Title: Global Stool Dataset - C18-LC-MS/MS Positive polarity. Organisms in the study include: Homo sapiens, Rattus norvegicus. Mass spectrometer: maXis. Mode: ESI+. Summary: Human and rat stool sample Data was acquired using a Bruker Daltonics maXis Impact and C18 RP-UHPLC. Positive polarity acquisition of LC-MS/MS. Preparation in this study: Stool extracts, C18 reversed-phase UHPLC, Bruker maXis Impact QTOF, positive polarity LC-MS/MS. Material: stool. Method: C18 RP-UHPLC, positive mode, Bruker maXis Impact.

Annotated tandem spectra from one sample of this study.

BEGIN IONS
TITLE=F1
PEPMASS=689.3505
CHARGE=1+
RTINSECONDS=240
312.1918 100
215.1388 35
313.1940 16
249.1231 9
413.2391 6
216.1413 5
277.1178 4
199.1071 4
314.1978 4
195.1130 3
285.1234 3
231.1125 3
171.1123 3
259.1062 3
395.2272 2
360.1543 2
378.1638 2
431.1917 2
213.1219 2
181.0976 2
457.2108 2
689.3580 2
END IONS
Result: Fragment formulas: 312.1918 C15H26N3O4+, 249.1231 C13H17N2O3+, 215.1388 C10H19N2O3+, 199.1071 C9H15N2O3+. Likely formula C33H48N6O10 ([M+H]+, ion C33H49N6O10+).
Possible structures for C33H48N6O10 [M+H]+ (probability): CC(C)C(NC(=O)C1CCCN1C(=O)C1CCCN1C(=O)C(NC(=O)C(Cc1ccccc1)NC(=O)C(N)CCC(=O)O)C(C)O)C(=O)O (in silico), p=21% | something else, p=79%

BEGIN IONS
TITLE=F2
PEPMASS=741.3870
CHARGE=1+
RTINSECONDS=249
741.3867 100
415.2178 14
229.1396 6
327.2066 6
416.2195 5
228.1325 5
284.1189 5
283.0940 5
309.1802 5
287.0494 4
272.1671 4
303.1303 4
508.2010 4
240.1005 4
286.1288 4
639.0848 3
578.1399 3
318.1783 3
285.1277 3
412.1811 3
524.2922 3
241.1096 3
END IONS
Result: Assigned ions: 508.2010 C31H27FN3O3+, 318.1783 C12H24N5O5+, 229.1396 C8H17N6O2+. Level 4: C40H49FN8O5 | [M+H]+.

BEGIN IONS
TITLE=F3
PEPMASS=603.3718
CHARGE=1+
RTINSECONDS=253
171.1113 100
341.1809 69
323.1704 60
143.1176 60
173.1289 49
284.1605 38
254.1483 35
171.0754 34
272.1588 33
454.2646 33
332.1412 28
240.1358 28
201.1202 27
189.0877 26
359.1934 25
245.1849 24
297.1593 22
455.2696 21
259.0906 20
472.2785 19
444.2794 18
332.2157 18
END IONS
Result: Assigned ions: 284.1605 C13H22N3O4+, 173.1289 C8H17N2O2+, 143.1176 C7H15N2O+. Likely formula C27H50N6O9 ([M+H]+, ion C27H51N6O9+).

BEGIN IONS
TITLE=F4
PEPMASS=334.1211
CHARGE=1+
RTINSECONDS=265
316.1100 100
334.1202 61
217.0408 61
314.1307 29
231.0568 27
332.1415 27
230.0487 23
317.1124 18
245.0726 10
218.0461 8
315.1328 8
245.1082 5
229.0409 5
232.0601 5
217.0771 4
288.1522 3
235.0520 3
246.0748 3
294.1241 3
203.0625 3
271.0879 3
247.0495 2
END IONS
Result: Fragment formulas: 316.1100 C16H15FN3O3+, 217.0408 C11H6FN2O2+. Likely formula C16H16FN3O4 ([M+H]+, ion C16H17FN3O4+).
Possible structures for C16H16FN3O4 [M+H]+ (probability): O=CNCCNc1cc2c(cc1F)c(=O)c(C(=O)O)cn2C1CC1 (in silico), p=17% | CC1COc2c(N3CC(N)C3)c(F)cc3c(=O)c(C(=O)O)cn1c23, p=8% | something else, p=75%

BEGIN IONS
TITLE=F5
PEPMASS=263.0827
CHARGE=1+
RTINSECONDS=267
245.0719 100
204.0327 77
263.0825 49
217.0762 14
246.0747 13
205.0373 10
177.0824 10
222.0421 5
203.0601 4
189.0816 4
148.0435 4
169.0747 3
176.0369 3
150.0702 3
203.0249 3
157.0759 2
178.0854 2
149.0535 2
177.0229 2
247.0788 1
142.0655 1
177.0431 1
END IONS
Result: Peaks explained: 245.0719 C13H10FN2O2+, 217.0762 C12H10FN2O+, 177.0824 C10H10FN2+. Likely formula C13H11FN2O3 ([M+H]+, ion C13H12FN2O3+).
Possible structures for C13H11FN2O3 [M+H]+ (probability): Nc1cc2c(cc1F)c(=O)c(C(=O)O)cn2C1CC1, p=38% | something else, p=62%

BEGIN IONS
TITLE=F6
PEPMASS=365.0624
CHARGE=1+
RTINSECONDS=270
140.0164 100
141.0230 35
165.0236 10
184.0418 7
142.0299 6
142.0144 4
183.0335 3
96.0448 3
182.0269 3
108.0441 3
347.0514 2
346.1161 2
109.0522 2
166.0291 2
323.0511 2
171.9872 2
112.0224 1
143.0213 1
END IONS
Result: Fragment formulas: 184.0418 C8H10NO2S+, 140.0164 C6H6NOS+. Likely formula C16H16N2O4S2 ([M+H]+, ion C16H17N2O4S2+).
Possible structures for C16H16N2O4S2 [M+H]+ (probability): CC(=O)Nc1ccc(O)c(SSc2cc(NC(C)=O)ccc2O)c1, p=30% | CC(=O)Nc1ccc(SSc2ccc(NC(C)=O)c(O)c2)cc1O (in silico), p=7% | something else, p=63%

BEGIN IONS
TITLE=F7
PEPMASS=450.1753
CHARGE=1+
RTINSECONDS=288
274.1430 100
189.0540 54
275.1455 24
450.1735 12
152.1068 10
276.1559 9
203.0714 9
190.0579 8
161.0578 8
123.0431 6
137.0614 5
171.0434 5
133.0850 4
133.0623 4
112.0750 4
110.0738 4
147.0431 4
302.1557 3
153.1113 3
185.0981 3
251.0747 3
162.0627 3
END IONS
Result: Likely formula C22H27NO9 ([M+H]+, ion C22H28NO9+). Class: Organooxygen compounds.
Possible structures for C22H27NO9 [M+H]+ (probability): O=C(O)C1OC(Oc2cc(C=CC=CC(=O)N3CCCCC3)ccc2O)C(O)C(O)C1O, p=17% | O=C(O)C1OC(Oc2ccc(C=CC=CC(=O)N3CCCCC3)cc2O)C(O)C(O)C1O (in silico), p=6% | something else, p=77%

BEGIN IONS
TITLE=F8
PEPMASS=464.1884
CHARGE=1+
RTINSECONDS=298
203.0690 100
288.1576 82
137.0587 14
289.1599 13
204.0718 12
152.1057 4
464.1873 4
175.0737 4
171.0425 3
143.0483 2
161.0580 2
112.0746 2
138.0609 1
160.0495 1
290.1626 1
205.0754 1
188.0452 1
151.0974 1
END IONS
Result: Peaks explained: 288.1576 C17H22NO3+, 203.0690 C12H11O3+, 152.1057 C9H14NO+, 137.0587 C8H9O2+. Likely formula C23H29NO9 ([M+H]+, ion C23H30NO9+).
Possible structures for C23H29NO9 [M+H]+ (probability): COc1cc(C=CC=CC(=O)N2CCCCC2)ccc1OC1OC(C(=O)O)C(O)C(O)C1O (in silico), p=21% | COc1ccc(C=CC=CC(=O)N2CCCCC2)cc1OC1OC(C(=O)O)C(O)C(O)C1O (in silico), p=3% | something else, p=76%

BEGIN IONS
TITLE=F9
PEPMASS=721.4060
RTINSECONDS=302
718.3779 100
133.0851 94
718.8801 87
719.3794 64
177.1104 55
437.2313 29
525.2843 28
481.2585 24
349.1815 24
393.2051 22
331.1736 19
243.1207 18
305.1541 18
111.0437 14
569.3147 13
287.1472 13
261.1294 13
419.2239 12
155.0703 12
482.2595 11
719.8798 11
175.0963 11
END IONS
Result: Unassigned.

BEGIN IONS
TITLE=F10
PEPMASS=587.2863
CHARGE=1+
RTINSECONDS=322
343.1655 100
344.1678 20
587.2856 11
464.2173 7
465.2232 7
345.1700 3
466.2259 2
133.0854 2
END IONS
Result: Likely formula C33H38N4O6 ([M+H]+, ion C33H39N4O6+).
Possible structures for C33H38N4O6 [M+H]+ (probability): C=CC1=C(C)C(Cc2[nH]c(C=C3N=C(CC4NC(=O)C(C)=C4C=C)C(C)=C3CCC(=O)O)c(CCC(=O)O)c2C)NC1=O (in silico), p=13% | something else, p=87%

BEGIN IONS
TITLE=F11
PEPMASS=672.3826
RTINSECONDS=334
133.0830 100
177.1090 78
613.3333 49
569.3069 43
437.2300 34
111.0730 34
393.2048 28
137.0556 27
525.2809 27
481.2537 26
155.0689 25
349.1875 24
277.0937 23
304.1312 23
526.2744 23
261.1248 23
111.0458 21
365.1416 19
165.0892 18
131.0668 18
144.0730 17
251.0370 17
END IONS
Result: No confident match or formula.

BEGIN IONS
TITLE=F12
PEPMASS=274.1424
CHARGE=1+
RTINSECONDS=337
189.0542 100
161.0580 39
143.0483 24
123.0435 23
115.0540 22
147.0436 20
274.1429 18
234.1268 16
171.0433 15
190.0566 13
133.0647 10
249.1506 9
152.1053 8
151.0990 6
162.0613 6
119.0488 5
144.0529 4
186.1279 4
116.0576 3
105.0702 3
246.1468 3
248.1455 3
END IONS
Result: Fragment formulas: 189.0542 C11H9O3+, 143.0483 C10H7O+, 123.0435 C7H7O2+, 115.0540 C9H7+. Ion formula C16H20NO3+; adduct and structure open.

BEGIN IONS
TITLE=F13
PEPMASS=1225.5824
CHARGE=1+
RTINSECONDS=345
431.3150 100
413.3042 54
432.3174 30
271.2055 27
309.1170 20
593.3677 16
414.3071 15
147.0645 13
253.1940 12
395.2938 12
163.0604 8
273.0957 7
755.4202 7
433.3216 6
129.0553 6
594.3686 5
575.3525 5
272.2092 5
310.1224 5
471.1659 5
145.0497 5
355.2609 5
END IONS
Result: Main product ions: 431.3150 C27H43O4+, 413.3042 C27H41O3+, 309.1170 C12H21O9+, 271.2055 C19H27O+, 253.1940 C19H25+, 147.0645 C6H11O4+. C57H92O28, [M+H]+, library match (level 2). SMILES CC1OC(OC2C(CO)OC(OC3CCC4(C)C(=CCC5C4CCC4(C)C5CC5OC6(CCC(C)(COC7OC(CO)C(O)C(O)C7O)O6)C(C)C54)C3)C(OC3OC(CO)C(O)C(OC4OC(CO)C(O)C(O)C4O)C3O)C2O)C(O)C(O)C1O Stereochemistry is not determined.

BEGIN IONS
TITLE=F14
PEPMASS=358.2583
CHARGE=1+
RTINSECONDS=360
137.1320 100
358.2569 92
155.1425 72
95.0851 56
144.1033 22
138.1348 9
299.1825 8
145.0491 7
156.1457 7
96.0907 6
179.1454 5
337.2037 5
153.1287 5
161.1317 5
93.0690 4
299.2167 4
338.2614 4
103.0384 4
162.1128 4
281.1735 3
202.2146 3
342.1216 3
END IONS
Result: Main product ions: 155.1425 C10H19O+, 145.0491 C6H9O4+, 137.1320 C10H17+, 95.0851 C7H11+. Ion formula C19H36NO5+; adduct and structure open.

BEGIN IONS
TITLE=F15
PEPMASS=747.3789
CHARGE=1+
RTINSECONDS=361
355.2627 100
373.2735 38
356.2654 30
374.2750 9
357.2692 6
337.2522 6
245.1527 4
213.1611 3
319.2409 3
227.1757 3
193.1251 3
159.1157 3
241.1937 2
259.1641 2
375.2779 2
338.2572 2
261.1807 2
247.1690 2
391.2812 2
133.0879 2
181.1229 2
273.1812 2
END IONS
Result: Ion formula C36H59O16+; adduct and structure open.

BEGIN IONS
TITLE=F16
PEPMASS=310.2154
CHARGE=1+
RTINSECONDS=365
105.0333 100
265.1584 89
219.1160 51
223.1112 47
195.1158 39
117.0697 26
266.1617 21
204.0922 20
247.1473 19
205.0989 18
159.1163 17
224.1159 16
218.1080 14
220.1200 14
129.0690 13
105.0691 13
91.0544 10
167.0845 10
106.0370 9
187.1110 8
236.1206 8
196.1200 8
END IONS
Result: Assigned ions: 265.1584 C19H21O+, 105.0333 C7H5O+. Ion formula C21H28NO+; adduct and structure open.

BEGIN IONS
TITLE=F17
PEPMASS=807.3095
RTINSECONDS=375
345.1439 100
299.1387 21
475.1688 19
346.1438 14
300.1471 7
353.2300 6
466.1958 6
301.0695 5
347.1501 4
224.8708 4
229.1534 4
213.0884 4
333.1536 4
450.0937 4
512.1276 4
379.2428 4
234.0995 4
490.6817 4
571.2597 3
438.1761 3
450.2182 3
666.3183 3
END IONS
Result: No confident match or formula.

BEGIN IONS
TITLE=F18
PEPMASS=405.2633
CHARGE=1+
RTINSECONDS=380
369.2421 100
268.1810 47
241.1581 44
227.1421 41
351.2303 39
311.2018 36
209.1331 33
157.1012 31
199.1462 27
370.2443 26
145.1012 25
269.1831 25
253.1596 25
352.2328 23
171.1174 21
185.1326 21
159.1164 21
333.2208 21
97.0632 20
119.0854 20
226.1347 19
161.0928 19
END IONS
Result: Likely formula C24H36O5 ([M+H]+, ion C24H37O5+).
Possible structures for C24H36O5 [M+H]+ (probability): 7alpha,12alpha-dihydroxy-3-oxochol-4-en-24-oate, CC(CCC(=O)O)C1CCC2C3C(O)CC4=CC(=O)CCC4(C)C3CC(O)C12C, p=44% | 3alpha,12alpha-Dihydroxy-6-oxo-5beta-chol-7-en-24-oic Acid, CC(CCC(=O)O)C1CCC2C3=CC(=O)C4CC(O)CCC4(C)C3CC(O)C21C, p=16% | something else, p=40%

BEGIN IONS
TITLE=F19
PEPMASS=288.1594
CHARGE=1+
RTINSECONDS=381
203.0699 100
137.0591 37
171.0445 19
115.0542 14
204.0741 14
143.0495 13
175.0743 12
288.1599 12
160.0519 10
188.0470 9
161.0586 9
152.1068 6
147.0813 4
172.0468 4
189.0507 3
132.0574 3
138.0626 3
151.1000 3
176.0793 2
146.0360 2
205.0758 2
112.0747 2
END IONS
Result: Assigned ions: 203.0699 C12H11O3+, 171.0445 C11H7O2+, 137.0591 C8H9O2+, 115.0542 C9H7+. Ion formula C17H22NO3+; adduct and structure open.

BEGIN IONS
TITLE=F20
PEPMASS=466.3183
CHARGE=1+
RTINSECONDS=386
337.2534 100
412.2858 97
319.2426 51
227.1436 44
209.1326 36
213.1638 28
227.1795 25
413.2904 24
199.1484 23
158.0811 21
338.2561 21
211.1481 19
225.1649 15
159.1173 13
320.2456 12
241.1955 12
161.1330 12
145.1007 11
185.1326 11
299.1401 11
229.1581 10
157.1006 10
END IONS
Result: Peaks explained: 412.2858 C26H38NO3+, 337.2534 C24H33O+. [M+H]+ of glycocholic acid (C26H43NO6); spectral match. CC(CCC(=O)NCC(=O)O)C1CCC2C3C(O)CC4CC(O)CCC4(C)C3CC(O)C12C

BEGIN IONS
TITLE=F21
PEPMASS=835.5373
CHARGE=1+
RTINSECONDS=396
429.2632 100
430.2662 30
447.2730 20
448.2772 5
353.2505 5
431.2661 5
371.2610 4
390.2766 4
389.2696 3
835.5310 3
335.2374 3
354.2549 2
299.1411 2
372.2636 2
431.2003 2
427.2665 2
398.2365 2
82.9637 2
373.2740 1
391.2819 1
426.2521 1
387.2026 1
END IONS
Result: Ion formula C48H76NaO10+; adduct and structure open. Class: Steroids and steroid derivatives.

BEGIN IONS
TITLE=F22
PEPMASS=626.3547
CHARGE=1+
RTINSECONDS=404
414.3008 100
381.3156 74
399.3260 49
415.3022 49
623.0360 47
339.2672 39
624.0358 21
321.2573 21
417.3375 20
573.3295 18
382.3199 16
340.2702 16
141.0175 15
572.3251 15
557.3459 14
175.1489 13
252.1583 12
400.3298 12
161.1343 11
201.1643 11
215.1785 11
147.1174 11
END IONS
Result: Fragment formulas: 414.3008 C26H40NO3+, 399.3260 C27H43O2+, 381.3156 C27H41O+, 339.2672 C24H35O+, 321.2573 C24H33+, 141.0175 C6H5O4+. Likely formula C32H51NO11 ([M+H]+, ion C32H52NO11+).
Possible structures for C32H51NO11 [M+H]+ (probability): Glycochenodeoxycholic acid 3-glucuronide, CC(CCC(=O)NCC(=O)O)C1CCC2C3C(O)CC4CC(OC5OC(C(=O)O)C(O)C(O)C5O)CCC4(C)C3CCC12C, p=23% | CC(CCC(=O)NCC(=O)O)C1CCC2C3CCC4CC(OC5OC(C(=O)O)C(O)C(O)C5O)CCC4(C)C3CC(O)C12C (in silico), p=13% | something else, p=64%

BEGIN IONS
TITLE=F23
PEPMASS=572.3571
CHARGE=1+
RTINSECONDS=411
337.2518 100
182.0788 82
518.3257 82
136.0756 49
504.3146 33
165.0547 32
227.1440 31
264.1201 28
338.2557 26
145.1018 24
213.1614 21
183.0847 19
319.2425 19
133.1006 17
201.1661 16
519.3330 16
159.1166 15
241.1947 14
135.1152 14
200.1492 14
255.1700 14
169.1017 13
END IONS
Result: Peaks explained: 518.3257 C33H44NO4+, 337.2518 C24H33O+. Formula C33H49NO7, ion [M+H]+. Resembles Tyr-CA (CC(CCC(=O)NC(Cc1ccc(O)cc1)C(=O)O)C1CCC2C3C(O)CC4CC(O)CCC4(C)C3CC(O)C12C) but not peak for peak; possibly an isomer.

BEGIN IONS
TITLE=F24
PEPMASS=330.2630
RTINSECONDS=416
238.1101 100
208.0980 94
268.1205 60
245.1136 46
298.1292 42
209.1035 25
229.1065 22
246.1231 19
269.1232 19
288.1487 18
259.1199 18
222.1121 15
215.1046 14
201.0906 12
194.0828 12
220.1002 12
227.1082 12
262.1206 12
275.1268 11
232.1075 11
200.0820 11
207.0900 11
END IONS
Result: No confident match or formula.

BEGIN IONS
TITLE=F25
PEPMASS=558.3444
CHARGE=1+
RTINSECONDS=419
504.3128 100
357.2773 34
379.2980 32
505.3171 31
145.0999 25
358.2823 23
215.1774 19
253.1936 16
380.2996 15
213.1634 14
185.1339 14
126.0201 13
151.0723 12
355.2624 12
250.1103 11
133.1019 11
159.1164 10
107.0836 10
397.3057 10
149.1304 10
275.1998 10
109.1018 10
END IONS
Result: Main product ions: 504.3128 C29H46NO4S+, 379.2980 C27H39O+, 357.2773 C24H37O2+. Likely formula C29H51NO7S ([M+H]+, ion C29H52NO7S+). Class: Steroids and steroid derivatives.
Possible structures for C29H51NO7S [M+H]+ (probability): CC(CCCC(C)C1CCC2C3C(O)CC4CC(O)CCC4(C)C3CC(O)C12C)C(=O)NCCS(=O)(=O)O, p=36% | something else, p=64%
